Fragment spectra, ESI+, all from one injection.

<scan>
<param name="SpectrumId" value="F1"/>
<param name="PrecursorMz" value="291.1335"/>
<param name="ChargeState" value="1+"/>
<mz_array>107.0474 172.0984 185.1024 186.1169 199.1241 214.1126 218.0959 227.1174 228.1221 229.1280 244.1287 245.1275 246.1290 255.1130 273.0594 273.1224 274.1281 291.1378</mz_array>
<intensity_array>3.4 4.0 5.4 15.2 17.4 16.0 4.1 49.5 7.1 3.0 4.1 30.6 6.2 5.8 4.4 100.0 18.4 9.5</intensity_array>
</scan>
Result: C15H19N2O4+; most likely C15H18N2O4 as [M+H]+. No structure assigned. Estimated probability 0.91. Retention 104 s.
Peaks:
  199.1241: C13H15N2+ (C2H4O4 lost)
  227.1174: C14H15N2O+ (CH2O2 + H2O lost)
  245.1275: C14H17N2O2+ (CH2O2 lost)
  255.1130: C15H15N2O2+ (2 H2O lost)
  273.1224: C15H17N2O3+ (H2O lost)

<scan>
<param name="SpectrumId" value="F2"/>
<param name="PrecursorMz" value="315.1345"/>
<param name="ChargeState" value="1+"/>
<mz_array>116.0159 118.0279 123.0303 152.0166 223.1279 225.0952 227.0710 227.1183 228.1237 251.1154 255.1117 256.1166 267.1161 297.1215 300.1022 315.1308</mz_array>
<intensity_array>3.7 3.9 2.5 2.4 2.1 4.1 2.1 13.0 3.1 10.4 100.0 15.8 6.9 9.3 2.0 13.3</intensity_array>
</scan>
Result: C17H19N2O4+; most likely C17H18N2O4 as [M+H]+. No structure assigned. Estimated probability 0.94. Retention 158 s.
Chance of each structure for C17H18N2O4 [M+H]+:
  DMCM, CCc1c(C(=O)OC)ncc2[nH]c3cc(OC)c(OC)cc3c12 0.17
  other 0.83
Peaks:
  227.1183: C14H15N2O+ (C3H4O3 lost)
  251.1154: C16H15N2O+ (CH2O2 + H2O lost)
  255.1117: C15H15N2O2+ (C2H4O2 lost)
  297.1215: C17H17N2O3+ (H2O lost)
  315.1308: C17H19N2O4+ precursor

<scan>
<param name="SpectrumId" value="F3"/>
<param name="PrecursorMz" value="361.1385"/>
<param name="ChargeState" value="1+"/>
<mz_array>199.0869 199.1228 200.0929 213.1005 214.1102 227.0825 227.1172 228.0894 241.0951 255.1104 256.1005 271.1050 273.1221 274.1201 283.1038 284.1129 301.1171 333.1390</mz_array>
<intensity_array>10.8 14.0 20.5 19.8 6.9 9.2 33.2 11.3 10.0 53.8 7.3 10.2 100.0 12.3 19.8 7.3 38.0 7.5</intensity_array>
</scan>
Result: C18H21N2O6+; most likely C18H20N2O6 as [M+H]+. No structure assigned. Estimated probability 0.93. Retention 185 s.
Chance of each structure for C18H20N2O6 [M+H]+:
  CC1=C(CCC(=O)O)C(=Cc2[nH]c(C=O)c(C)c2CCC(=O)O)NC1=O (in silico) 0.09
  Cc1c(-c2[nH]c(C=O)c(CCC(=O)O)c2C)[nH]c(C=O)c1CCC(=O)O (in silico) 0.03
  Cc1c(C=O)[nH]c(-c2[nH]c(C=O)c(C)c2CCC(=O)O)c1CCC(=O)O (in silico) 0.03
  other 0.85
Peaks:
  199.0869: C12H11N2O+
  199.1228: C13H15N2+
  213.1005: C13H13N2O+
  227.0825: C13H11N2O2+
  227.1172: C14H15N2O+
  241.0951: C14H13N2O2+
  255.1104: C15H15N2O2+
  271.1050: C15H15N2O3+ (C3H6O3 lost)
  273.1221: C15H17N2O3+ (C3H4O3 lost)
  284.1129: C13H18NO6+ (C5H3N lost)
  301.1171: C16H17N2O4+ (C2H4O2 lost)

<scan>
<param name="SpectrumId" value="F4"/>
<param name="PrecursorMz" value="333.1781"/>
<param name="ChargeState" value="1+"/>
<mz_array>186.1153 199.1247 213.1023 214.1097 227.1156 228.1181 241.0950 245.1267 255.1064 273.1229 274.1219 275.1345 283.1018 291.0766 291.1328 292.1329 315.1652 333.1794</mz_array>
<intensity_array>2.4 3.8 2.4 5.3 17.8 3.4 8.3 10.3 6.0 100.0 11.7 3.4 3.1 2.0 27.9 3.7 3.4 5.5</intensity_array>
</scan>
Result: C18H25N2O4+; most likely C18H24N2O4 as [M+H]+. No structure assigned. Estimated probability 0.96. Retention 204 s.
Peaks:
  227.1156: C14H15N2O+
  245.1267: C14H17N2O2+ (C4H8O2 lost)
  273.1229: C15H17N2O3+ (C3H8O lost)
  291.1328: C15H19N2O4+ (C3H6 lost)
  333.1794: C18H25N2O4+ precursor

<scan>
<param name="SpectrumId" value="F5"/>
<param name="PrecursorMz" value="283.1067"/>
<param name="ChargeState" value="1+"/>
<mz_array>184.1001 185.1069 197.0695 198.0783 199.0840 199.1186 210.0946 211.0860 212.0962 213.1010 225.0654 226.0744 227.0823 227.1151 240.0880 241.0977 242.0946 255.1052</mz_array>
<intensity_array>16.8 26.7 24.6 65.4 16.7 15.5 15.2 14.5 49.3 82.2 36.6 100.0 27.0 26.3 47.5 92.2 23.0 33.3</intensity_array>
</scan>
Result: The ion is C16H15N2O3+. Estimated probability 0.94. Retention 223 s.
Peaks:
  185.1069: C12H13N2+ (C4H2O3 lost)
  197.0695: C12H9N2O+ (C4H6O2 lost)
  211.0860: C13H11N2O+ (C3H4O2 lost)
  213.1010: C13H13N2O+ (C3H2O2 lost)
  225.0654: C13H9N2O2+ (C3H6O lost)
  227.0823: C13H11N2O2+ (C3H4O lost)
  227.1151: C14H15N2O+ (C2O2 lost)
  241.0977: C14H13N2O2+ (C2H2O lost)

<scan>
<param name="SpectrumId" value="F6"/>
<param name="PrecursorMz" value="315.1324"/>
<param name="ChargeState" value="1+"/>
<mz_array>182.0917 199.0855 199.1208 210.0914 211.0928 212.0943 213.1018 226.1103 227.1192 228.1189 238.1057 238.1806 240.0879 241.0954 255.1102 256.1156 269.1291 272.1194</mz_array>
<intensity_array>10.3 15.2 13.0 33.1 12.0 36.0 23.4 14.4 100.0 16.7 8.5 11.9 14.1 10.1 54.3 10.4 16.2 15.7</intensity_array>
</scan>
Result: C17H19N2O4+; most likely C17H18N2O4 as [M+H]+. No structure assigned. Estimated probability 0.91. Retention 229 s.
Peaks:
  199.0855: C12H11N2O+
  199.1208: C13H15N2+
  210.0914: C14H12NO+
  213.1018: C13H13N2O+
  227.1192: C14H15N2O+ (C3H4O3 lost)
  238.1057: C12H16NO4+ (C5H3N lost)
  241.0954: C14H13N2O2+ (C3H6O2 lost)
  255.1102: C15H15N2O2+ (C2H4O2 lost)
  269.1291: C16H17N2O2+ (CH2O2 lost)

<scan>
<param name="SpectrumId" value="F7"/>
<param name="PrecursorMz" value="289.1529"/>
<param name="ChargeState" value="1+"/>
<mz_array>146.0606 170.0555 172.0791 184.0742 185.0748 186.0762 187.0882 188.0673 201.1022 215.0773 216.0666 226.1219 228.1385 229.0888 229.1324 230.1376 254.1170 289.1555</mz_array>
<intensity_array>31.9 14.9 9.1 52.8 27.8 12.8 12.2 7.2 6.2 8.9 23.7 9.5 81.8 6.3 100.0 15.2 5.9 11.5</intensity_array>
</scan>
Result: Formula C16H20N2O3 ([M+H]+), rings plus double bonds: 8. No structure assigned. Retention 242 s.
Peaks:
  146.0606: C9H8NO+
  184.0742: C12H10NO+
  201.1022: C12H13N2O+ (C4H8O2 lost)
  216.0666: C12H10NO3+ (C4H11N lost)
  226.1219: C15H16NO+ (CH5NO2 lost)
  228.1385: C15H18NO+ (CH3NO2 lost)
  229.1324: C14H17N2O+ (C2H4O2 lost)
  254.1170: C16H16NO2+ (H2O + NH3 lost)
  289.1555: C16H21N2O3+ precursor

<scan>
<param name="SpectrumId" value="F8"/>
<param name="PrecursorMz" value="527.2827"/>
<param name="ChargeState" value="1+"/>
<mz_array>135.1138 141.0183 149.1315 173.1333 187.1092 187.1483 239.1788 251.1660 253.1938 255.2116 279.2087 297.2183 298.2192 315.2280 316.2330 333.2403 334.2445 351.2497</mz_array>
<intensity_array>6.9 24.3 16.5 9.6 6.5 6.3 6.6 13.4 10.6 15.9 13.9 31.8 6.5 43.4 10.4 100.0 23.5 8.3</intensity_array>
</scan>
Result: C27H43O10+; most likely C27H42O10 as [M+H]+. No structure assigned. Estimated probability 0.92. Retention 245 s.
Chance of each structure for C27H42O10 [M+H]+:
  CC12CC(=O)C3C(CCC4CC(OC5OC(C(=O)O)C(O)C(O)C5O)CCC43C)C1CCC2C(O)CO 0.08
  CC12CCC(O)CC1CCC1C2CCC2(C)C1CCC2(O)C(=O)COC1OC(C(=O)O)C(O)C(O)C1O 0.04
  other 0.88
Peaks:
  141.0183: C6H5O4+
  149.1315: C11H17+
  173.1333: C13H17+
  187.1092: C13H15O+
  187.1483: C14H19+
  239.1788: C18H23+
  253.1938: C19H25+
  255.2116: C19H27+
  279.2087: C21H27+
  297.2183: C21H29O+
  315.2280: C21H31O2+
  333.2403: C21H33O3+
  351.2497: C21H35O4+

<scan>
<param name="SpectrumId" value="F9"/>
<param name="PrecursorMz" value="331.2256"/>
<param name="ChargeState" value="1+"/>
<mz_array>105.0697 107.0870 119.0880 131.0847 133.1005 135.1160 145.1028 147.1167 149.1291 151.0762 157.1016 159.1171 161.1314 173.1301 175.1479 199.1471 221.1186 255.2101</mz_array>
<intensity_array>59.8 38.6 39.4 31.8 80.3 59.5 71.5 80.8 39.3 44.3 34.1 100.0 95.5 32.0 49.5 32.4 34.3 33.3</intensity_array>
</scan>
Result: The ion is C21H31O3+. Estimated probability 0.99. Retention 246 s.
Chance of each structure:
  CC12CCC(O)CC1=CCC1C2CCC2(C)C1CCC21OCC1=O as [M+H]+ 0.07
  CC12CCC(O)CC1CCC1C2CCC2(C)C1CC1OC12C(=O)CO as [M+H-H2O]+ 0.06
  other 0.87
Peaks:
  105.0697: C8H9+
  131.0847: C10H11+
  133.1005: C10H13+
  135.1160: C10H15+
  147.1167: C11H15+
  151.0762: C9H11O2+
  157.1016: C12H13+
  159.1171: C12H15+
  161.1314: C12H17+
  175.1479: C13H19+
  199.1471: C15H19+
  255.2101: C19H27+ (C2H4O3 lost)

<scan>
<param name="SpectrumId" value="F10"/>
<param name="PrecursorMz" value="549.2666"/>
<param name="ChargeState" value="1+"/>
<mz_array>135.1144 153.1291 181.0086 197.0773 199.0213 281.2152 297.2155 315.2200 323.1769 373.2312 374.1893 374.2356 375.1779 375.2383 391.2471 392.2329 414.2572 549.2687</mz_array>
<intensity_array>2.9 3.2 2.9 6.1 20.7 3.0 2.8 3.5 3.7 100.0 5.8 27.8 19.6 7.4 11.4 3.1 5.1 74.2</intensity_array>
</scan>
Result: C27H42NaO10+; most likely C27H42O10 as [M+Na]+. No structure assigned. Estimated probability 0.93. Retention 247 s.
Peaks:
  197.0773: C8H14NaO4+
  373.2312: C21H34NaO4+
  549.2687: C27H42NaO10+ precursor

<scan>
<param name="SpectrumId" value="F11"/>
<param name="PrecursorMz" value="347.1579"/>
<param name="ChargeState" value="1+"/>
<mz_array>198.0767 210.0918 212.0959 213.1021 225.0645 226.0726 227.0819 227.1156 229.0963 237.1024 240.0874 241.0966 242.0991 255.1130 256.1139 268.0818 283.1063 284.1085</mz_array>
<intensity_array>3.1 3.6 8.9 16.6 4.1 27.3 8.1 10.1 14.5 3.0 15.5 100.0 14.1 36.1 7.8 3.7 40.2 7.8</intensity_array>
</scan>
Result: C18H23N2O5+; most likely C18H22N2O5 as [M+H]+. No structure assigned. Estimated probability 0.95. Retention 251 s.
Peaks:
  213.1021: C13H13N2O+
  227.0819: C13H11N2O2+
  227.1156: C14H15N2O+
  229.0963: C13H13N2O2+
  240.0874: C11H14NO5+
  241.0966: C14H13N2O2+
  255.1130: C15H15N2O2+ (C3H8O3 lost)
  283.1063: C16H15N2O3+ (C2H8O2 lost)

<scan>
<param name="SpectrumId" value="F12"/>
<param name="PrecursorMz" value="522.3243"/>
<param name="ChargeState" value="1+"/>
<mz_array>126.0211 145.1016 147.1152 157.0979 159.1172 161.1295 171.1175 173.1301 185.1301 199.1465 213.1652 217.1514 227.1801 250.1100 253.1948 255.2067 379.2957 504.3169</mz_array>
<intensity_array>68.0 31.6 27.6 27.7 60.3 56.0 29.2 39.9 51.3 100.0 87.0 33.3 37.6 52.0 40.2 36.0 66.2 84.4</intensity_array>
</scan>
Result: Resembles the [M+H-2H2O]+ spectrum of taurohyocholic acid (CC(CCC(=O)NCCS(=O)(=O)O)C1CCC2C3C(O)C(O)C4CC(O)CCC4(C)C3CCC12C, m/z 480.2778); the precursor differs by +C3H6. Ion formula C29H48NO5S+. The link is tentative. Retention 260 s.
Peaks:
  126.0211: C2H8NO3S+
  145.1016: C11H13+
  147.1152: C11H15+
  159.1172: C12H15+
  171.1175: C13H15+
  185.1301: C14H17+
  199.1465: C15H19+
  213.1652: C13H25S+
  250.1100: C10H20NO4S+
  253.1948: C19H25+
  379.2957: C27H39O+
  504.3169: C29H46NO4S+ (H2O lost)

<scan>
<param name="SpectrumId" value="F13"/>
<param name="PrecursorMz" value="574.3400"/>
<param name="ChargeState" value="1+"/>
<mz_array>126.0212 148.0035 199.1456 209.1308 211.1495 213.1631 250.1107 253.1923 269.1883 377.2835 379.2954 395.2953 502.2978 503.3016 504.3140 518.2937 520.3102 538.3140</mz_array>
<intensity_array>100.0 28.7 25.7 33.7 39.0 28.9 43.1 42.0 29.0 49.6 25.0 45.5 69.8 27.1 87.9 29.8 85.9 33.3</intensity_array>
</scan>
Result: C29H52NO8S+; most likely C29H51NO8S as [M+H]+. No structure assigned. Estimated probability 0.95. Retention 270 s.
Peaks:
  126.0212: C2H8NO3S+
  199.1456: C15H19+
  209.1308: C16H17+
  211.1495: C13H23S+
  213.1631: C16H21+
  250.1107: C10H20NO4S+
  253.1923: C19H25+
  269.1883: C19H25O+
  379.2954: C27H39O+
  502.2978: C29H44NO4S+ (H8O4 lost)
  520.3102: C29H46NO5S+ (3 H2O lost)
  538.3140: C29H48NO6S+ (2 H2O lost)

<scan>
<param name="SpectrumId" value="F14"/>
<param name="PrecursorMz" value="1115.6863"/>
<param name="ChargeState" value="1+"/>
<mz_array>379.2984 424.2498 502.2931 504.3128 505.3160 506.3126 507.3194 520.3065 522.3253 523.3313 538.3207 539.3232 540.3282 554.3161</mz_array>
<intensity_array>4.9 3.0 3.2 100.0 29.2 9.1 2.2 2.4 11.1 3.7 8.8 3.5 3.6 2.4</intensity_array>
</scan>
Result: The ion is C58H103N2O14S2+. Estimated probability 0.93. Retention 273 s.
Chance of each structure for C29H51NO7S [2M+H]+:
  CC(CCCC(C)C1CCC2C3C(O)CC4CC(O)CCC4(C)C3CC(O)C12C)C(=O)NCCS(=O)(=O)O 0.30
  CC(CCCC(C)C1CCC2C3C(O)CC4CC(O)CC(O)C4(C)C3CCC12C)C(=O)NCCS(=O)(=O)O 0.04
  other 0.66

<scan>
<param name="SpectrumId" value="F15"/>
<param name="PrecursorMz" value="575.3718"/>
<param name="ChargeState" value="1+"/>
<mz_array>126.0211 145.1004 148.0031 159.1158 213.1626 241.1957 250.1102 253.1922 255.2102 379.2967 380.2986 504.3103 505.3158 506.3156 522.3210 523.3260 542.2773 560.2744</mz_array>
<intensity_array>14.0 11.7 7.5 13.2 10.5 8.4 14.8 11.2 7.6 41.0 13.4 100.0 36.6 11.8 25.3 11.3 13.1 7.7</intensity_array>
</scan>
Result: C29H55N2O7S+; most likely C29H51NO7S as [M+NH4]+. No structure assigned. Estimated probability 0.97. Retention 293 s.
Chance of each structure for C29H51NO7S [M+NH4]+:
  CC(CCCC(C)C1CCC2C3C(O)CC4CC(O)CCC4(C)C3CC(O)C12C)C(=O)NCCS(=O)(=O)O 0.47
  other 0.53
Peaks:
  126.0211: C2H8NO3S+
  145.1004: C11H13+
  159.1158: C12H15+
  213.1626: C16H21+
  250.1102: C10H20NO4S+
  255.2102: C19H27+
  504.3103: C29H46NO4S+ (H9NO3 lost)
  522.3210: C29H48NO5S+ (2 H2O + NH3 lost)

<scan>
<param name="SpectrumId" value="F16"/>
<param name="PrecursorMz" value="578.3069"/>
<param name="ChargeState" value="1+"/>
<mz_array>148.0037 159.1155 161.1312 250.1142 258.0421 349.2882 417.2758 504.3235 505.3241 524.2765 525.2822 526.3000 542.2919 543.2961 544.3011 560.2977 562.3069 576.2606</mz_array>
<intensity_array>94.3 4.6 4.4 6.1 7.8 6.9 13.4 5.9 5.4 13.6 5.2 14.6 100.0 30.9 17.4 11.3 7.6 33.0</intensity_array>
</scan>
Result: C29H49NNaO7S+; most likely C29H49NO7S as [M+Na]+. No structure assigned. Class: Steroids and steroid derivatives. Estimated probability 0.95. Retention 299 s.
Peaks:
  159.1155: C12H15+
  161.1312: C12H17+
  560.2977: C29H47NNaO6S+ (H2O lost)

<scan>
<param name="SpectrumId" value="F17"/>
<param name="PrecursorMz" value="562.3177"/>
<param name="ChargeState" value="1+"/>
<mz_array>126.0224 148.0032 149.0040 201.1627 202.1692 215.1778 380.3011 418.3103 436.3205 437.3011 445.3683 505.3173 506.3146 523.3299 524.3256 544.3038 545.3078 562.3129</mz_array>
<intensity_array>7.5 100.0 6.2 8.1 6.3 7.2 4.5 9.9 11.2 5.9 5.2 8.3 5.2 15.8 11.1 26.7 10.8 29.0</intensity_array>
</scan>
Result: C29H49NNaO6S+; most likely C29H49NO6S as [M+Na]+. No structure assigned. Estimated probability 0.95. Retention 300 s.
Chance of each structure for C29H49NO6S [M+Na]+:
  CCC1C(=O)C2C3CCC(C(C)CC(C)C(=O)NCCS(=O)(=O)O)C3(C)CCC2C2(C)CCC(O)CC12 0.10
  CC(CCCC(C)C1CCC2C3C(O)CC4CC(=O)CCC4(C)C3CCC12C)C(=O)NCCS(=O)(=O)O (in silico) 0.07
  other 0.83
Peaks:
  126.0224: C2H8NO3S+
  201.1627: C15H21+
  380.3011: C19H42NO6+
  544.3038: C29H47NNaO5S+ (H2O lost)
  562.3129: C29H49NNaO6S+ precursor

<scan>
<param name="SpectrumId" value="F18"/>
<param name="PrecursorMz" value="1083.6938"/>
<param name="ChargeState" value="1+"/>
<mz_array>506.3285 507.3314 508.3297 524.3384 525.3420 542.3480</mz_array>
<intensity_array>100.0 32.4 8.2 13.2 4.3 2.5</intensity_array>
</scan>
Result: The ion is C58H103N2O12S2+. Estimated probability 0.94. Retention 304 s.
Chance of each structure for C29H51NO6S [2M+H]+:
  3alpha,7alpha-dihydroxy-5beta-cholestan-26-oyl taurine, CC(CCCC(C)C1CCC2C3C(O)CC4CC(O)CCC4(C)C3CCC12C)C(=O)NCCS(=O)(=O)O 0.30
  other 0.70

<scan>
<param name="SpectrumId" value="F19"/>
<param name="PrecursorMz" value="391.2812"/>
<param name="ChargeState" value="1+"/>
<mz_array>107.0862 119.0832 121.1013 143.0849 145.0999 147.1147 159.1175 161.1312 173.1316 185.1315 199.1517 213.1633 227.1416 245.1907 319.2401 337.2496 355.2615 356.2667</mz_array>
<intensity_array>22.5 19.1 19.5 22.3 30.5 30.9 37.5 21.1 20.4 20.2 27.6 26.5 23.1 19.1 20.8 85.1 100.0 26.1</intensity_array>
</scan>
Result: The ion is C24H39O4+. Estimated probability 1.00. Retention 318 s.
Peaks:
  107.0862: C8H11+
  121.1013: C9H13+
  143.0849: C11H11+
  145.0999: C11H13+
  159.1175: C12H15+
  161.1312: C12H17+
  173.1316: C13H17+
  185.1315: C14H17+
  213.1633: C16H21+
  245.1907: C17H25O+
  319.2401: C24H31+ (H8O4 lost)
  337.2496: C24H33O+ (3 H2O lost)
  355.2615: C24H35O2+ (2 H2O lost)

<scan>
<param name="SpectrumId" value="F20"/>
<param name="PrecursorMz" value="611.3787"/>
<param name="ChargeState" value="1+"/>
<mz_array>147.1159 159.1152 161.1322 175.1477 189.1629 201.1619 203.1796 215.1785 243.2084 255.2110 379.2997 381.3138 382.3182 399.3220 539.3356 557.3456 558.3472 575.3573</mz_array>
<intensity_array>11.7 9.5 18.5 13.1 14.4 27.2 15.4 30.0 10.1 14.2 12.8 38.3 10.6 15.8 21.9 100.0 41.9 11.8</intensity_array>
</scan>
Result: The ion is C33H55O10+. Estimated probability 0.99. Retention 339 s.
Peaks:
  147.1159: C11H15+
  159.1152: C12H15+
  161.1322: C12H17+
  175.1477: C13H19+
  189.1629: C14H21+
  201.1619: C15H21+
  203.1796: C15H23+
  215.1785: C16H23+
  243.2084: C18H27+
  255.2110: C19H27+
  381.3138: C27H41O+
  399.3220: C27H43O2+
  539.3356: C33H47O6+ (H8O4 lost)
  557.3456: C33H49O7+ (3 H2O lost)
  575.3573: C33H51O8+ (2 H2O lost)

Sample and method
Source given for the study: animalia
Mass spectrometer: maXis
Preparation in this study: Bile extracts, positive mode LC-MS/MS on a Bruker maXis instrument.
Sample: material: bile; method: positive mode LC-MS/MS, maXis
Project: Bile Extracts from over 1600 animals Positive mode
